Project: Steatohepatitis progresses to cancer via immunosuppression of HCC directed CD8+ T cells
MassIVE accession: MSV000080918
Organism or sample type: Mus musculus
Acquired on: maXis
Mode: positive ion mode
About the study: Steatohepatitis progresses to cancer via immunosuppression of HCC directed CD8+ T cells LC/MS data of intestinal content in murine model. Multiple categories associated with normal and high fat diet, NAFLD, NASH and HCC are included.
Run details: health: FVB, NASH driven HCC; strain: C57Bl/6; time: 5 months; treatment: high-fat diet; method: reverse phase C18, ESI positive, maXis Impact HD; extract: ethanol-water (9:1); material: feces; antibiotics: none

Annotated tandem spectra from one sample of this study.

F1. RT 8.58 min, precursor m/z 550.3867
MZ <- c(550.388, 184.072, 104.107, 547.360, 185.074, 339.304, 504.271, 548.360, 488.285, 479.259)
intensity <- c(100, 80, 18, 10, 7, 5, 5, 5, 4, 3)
ann <- c("C28H57NO7P+ (precursor)", "C5H15NO4P+", "C5H14NO+", NA, NA, "C25H39+", NA, NA, NA, NA)
Call: Lipid: LPC 20:1 (C28H56NO7P, [M+H]+). Double-bond position and branching are not determined.

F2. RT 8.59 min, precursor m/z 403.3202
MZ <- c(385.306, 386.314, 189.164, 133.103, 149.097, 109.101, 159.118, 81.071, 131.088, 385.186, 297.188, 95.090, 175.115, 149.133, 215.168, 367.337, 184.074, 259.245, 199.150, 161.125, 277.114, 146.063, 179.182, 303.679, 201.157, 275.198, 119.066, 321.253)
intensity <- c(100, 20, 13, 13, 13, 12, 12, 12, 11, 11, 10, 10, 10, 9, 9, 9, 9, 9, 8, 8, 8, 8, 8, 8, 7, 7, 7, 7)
ann <- c("C26H41O2+ loss of H2O", NA, "C14H21+", NA, "C10H13O+", "C8H13+", NA, NA, NA, NA, NA, NA, NA, "C11H17+", NA, NA, NA, NA, NA, NA, NA, NA, NA, NA, NA, "C18H27O2+", NA, NA)
Call: The ion is C26H43O3+.

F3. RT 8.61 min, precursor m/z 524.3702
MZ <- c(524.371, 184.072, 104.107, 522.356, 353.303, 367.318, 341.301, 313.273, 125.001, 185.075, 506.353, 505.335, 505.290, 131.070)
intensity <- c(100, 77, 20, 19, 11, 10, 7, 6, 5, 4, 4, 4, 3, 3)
ann <- c("C26H55NO7P+ (precursor)", "C5H15NO4P+", "C5H14NO+", NA, "C22H41O3+", "C23H43O3+", "C21H41O3+", "C19H37O3+", NA, NA, NA, NA, NA, "C6H11O3+")
Call: Level 3: LPC 18:0 | C26H54NO7P | [M+H]+.

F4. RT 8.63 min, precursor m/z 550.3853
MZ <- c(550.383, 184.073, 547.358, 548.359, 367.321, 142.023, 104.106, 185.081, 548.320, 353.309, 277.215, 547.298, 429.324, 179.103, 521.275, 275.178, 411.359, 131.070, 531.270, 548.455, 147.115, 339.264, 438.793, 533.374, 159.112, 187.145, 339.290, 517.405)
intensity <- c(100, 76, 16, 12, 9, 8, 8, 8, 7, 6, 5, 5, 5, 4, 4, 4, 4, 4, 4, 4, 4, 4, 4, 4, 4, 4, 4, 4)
ann <- c("C28H57NO7P+ (precursor)", "C5H15NO4P+", NA, NA, "C23H43O3+", NA, "C5H14NO+", "C9H13O4+", NA, NA, "C18H29O2+", NA, NA, NA, NA, NA, NA, "C6H11O3+", NA, NA, "C11H15+", "C17H40O4P+", NA, NA, NA, NA, "C21H39O3+", NA)
Call: Fragments are those of a lysophosphatidylcholine. Mass fits LPC 20:1, C28H56NO7P, as [M+H]+. Double-bond position and branching are not determined.

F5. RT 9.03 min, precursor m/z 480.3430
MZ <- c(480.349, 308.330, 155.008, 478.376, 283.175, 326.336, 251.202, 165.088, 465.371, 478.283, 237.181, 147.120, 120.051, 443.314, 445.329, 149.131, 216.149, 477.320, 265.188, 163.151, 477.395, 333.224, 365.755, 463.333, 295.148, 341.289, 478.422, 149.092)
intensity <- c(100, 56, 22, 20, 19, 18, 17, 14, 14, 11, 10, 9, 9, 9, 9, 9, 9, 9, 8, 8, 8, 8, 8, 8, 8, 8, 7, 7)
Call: Unknown.

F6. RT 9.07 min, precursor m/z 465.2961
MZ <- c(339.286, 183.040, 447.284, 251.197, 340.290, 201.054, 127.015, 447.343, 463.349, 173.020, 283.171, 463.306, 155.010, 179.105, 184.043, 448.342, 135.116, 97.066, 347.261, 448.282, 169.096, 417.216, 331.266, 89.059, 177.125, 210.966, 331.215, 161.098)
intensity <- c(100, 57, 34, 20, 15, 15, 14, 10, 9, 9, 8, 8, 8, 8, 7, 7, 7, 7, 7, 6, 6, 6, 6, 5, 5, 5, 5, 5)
ann <- c("C21H39O3+", "C5H12O5P+", "C23H44O6P+ loss of H2O", "C16H27O2+", NA, NA, "C2H8O4P+", NA, NA, "C3H10O6P+", NA, NA, "C3H8O5P+", "C11H15O2+", NA, NA, "C10H15+", NA, NA, NA, NA, NA, NA, "C4H9O2+", "C12H17O+", NA, NA, NA)
Call: Likely formula C23H45O7P ([M+H]+, ion C23H46O7P+). Class: Glycerophospholipids.
Structure candidates for C23H45O7P [M+H]+, most likely first: CCCCCCCCC=CCCCCCCCC(=O)OCC(O)COP(=O)(O)OCC 0.50; CCCCCCCCC=CCCCCCCCC(=O)OCC(O)COP(=O)(OC)OC 0.18; none of these 0.32

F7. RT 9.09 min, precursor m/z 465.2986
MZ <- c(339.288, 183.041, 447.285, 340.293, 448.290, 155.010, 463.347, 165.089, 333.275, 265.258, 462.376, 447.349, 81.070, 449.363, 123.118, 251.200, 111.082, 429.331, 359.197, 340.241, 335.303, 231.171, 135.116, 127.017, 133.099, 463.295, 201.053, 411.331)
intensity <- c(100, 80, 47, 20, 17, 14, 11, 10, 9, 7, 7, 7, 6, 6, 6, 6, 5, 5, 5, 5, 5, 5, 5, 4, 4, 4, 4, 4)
ann <- c("C21H39O3+", "C5H12O5P+", "C23H44O6P+ loss of H2O", NA, NA, "C3H8O5P+", NA, "C10H13O2+", "C22H37O2+", NA, NA, NA, "C6H9+", NA, NA, "C16H27O2+", NA, NA, NA, NA, NA, NA, "C10H15+", NA, "C10H13+", NA, NA, NA)
Call: Likely formula C23H45O7P ([M+H]+, ion C23H46O7P+). Class: Glycerophospholipids.
Structure candidates for C23H45O7P [M+H]+, most likely first: CCCCCCCCC=CCCCCCCCC(=O)OCC(O)COP(=O)(O)OCC 0.50; CCCCCCCCC=CCCCCCCCC(=O)OCC(O)COP(=O)(OC)OC 0.18; none of these 0.32

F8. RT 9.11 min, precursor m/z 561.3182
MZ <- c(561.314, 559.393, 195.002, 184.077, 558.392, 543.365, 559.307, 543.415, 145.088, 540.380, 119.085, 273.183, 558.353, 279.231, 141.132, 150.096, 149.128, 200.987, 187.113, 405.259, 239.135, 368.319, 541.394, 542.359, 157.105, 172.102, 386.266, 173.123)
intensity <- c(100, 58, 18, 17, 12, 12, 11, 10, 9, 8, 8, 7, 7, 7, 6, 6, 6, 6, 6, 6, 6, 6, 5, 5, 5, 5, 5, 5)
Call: Unassigned.

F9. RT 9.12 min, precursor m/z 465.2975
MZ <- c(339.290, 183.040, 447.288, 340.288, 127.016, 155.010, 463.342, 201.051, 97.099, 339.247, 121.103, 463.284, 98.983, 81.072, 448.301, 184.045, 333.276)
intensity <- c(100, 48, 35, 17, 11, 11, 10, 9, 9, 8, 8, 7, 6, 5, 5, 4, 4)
ann <- c("C21H39O3+", "C5H12O5P+", "C23H44O6P+ loss of H2O", NA, NA, "C3H8O5P+", NA, "C5H14O6P+", "C7H13+", NA, NA, NA, "H4O4P+", NA, NA, NA, "C22H37O2+")
Call: Likely formula C23H45O7P ([M+H]+, ion C23H46O7P+). Class: Glycerophospholipids.
Structure candidates for C23H45O7P [M+H]+, most likely first: CCCCCCCCC=CCCCCCCCC(=O)OCC(O)COP(=O)(O)OCC 0.48; CCCCCCCCC=CCCCCCCCC(=O)OCC(O)COP(=O)(OC)OC 0.19; none of these 0.33

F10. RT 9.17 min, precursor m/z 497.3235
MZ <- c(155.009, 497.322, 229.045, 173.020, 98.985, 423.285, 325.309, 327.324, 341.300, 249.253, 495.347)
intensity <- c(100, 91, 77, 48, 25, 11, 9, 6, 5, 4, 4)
ann <- c("C3H8O5P+", "C24H50O8P+ (precursor)", "C6H14O7P+", "C3H10O6P+", "H4O4P+", "C21H44O6P+ loss of C3H6O2", "C21H41O2+", "C21H43O2+", NA, NA, NA)
Call: Lipid LPG O-18:1 (C24H49O8P, [M+H]+); chains and positions are not fixed.

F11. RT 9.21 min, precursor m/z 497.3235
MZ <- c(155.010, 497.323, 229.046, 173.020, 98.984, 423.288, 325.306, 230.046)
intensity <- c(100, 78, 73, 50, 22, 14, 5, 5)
ann <- c("C3H8O5P+", "C24H50O8P+ (precursor)", "C6H14O7P+", "C3H10O6P+", "H4O4P+", "C21H44O6P+ loss of C3H6O2", "C21H41O2+", NA)
Call: Lipid LPG O-18:1 (C24H49O8P, [M+H]+); chains and positions are not fixed.

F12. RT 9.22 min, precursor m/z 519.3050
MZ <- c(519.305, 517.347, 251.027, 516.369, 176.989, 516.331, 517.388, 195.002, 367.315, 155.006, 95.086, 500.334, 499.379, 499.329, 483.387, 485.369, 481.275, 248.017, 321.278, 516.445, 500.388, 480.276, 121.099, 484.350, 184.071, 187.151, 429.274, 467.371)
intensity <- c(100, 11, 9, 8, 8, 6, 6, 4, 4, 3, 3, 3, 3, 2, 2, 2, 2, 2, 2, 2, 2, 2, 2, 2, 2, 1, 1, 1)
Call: Unknown.

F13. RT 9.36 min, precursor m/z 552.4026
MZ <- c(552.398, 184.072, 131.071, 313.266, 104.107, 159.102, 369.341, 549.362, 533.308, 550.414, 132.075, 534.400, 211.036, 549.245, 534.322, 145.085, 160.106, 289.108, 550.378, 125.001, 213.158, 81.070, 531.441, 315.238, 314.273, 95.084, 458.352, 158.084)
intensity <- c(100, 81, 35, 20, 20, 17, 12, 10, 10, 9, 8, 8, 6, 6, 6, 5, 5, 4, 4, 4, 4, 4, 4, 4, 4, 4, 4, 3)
ann <- c("C28H59NO7P+ (precursor)", "C5H15NO4P+", "C6H11O3+", NA, "C5H14NO+", "C8H15O3+", NA, NA, NA, NA, NA, NA, "C6H12O6P+", NA, NA, "C7H13O3+", NA, NA, NA, NA, NA, "C6H9+", NA, NA, NA, "C7H11+", NA, NA)
Call: Level 3: LPC 20:0 | C28H58NO7P | [M+H]+. The spectrum gives chain length, not branching or attachment site.

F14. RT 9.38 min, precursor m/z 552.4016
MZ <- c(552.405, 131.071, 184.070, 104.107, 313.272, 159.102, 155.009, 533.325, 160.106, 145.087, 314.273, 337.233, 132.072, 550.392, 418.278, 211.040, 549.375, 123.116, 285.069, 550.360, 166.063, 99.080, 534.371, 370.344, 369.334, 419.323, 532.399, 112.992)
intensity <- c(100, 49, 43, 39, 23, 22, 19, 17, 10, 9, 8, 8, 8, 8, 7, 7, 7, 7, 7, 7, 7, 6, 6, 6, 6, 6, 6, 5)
ann <- c("C28H59NO7P+ (precursor)", "C6H11O3+", NA, "C5H14NO+", "C19H37O3+", "C8H15O3+", "C3H8O5P+", NA, NA, NA, NA, NA, NA, NA, NA, NA, NA, "C9H15+", NA, NA, NA, "C6H11O+", NA, "C26H44N+", "C23H45O3+", NA, NA, NA)
Call: Level 3: LPC 20:0 | C28H58NO7P | [M+H]+.

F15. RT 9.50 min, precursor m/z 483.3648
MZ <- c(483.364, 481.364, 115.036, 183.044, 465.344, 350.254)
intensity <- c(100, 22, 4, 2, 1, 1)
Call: Unknown.

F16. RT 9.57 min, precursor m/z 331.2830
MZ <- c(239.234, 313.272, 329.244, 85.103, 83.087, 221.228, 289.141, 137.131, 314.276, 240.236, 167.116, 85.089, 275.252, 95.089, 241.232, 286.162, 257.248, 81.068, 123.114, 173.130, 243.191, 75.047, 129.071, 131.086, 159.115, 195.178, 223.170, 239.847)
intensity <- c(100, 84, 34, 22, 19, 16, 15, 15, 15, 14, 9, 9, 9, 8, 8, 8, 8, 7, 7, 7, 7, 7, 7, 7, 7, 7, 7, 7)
ann <- c("C16H31O+ loss of C3H8O3", "C19H37O3+ loss of H2O", NA, NA, NA, NA, NA, "C10H17+", NA, NA, NA, NA, NA, NA, NA, NA, "C16H33O2+ loss of C3H6O2", NA, NA, NA, NA, NA, NA, "C10H11+", "C12H15+", NA, NA, NA)
Call: The ion is C19H39O4+.

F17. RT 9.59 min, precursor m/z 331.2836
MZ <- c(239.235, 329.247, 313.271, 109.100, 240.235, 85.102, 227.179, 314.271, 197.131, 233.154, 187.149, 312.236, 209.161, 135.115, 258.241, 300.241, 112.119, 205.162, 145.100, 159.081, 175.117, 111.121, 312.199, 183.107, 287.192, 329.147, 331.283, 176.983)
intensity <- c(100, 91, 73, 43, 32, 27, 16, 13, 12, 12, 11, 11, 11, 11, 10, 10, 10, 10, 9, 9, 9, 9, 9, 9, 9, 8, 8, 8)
ann <- c("C16H31O+ loss of C3H8O3", NA, "C19H37O3+ loss of H2O", "C8H13+", NA, "C6H13+", NA, NA, NA, NA, NA, NA, NA, "C10H15+", NA, NA, NA, NA, "C11H13+", NA, NA, NA, NA, NA, NA, NA, "C19H39O4+ (precursor)", NA)
Call: The ion is C19H39O4+.

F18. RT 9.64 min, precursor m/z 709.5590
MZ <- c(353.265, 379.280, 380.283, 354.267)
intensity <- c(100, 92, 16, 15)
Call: Unassigned.

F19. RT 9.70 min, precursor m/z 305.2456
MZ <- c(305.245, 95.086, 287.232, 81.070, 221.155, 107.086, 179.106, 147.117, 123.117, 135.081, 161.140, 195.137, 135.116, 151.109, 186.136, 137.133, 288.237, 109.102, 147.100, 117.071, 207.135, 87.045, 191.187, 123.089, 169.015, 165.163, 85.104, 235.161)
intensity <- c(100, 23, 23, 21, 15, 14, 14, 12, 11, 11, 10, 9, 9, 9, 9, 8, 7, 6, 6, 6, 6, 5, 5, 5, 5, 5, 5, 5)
ann <- c("C20H33O2+ (precursor)", "C7H11+", NA, "C6H9+", NA, "C8H11+", "C11H15O2+", "C11H15+", "C9H15+", "C9H11O+", NA, "C12H19O2+", "C10H15+", NA, NA, "C10H17+", NA, "C8H13+", NA, NA, "C13H19O2+ loss of C7H14", "C4H7O2+", NA, NA, NA, "C12H21+", NA, NA)
Call: The ion is C20H33O2+.

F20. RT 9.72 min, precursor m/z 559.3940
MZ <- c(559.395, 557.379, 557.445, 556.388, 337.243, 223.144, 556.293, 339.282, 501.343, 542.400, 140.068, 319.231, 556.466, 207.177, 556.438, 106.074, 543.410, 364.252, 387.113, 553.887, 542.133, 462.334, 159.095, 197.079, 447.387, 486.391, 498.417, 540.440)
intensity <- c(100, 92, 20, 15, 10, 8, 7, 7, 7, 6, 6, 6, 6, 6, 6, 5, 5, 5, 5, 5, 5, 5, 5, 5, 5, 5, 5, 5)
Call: Not annotated.
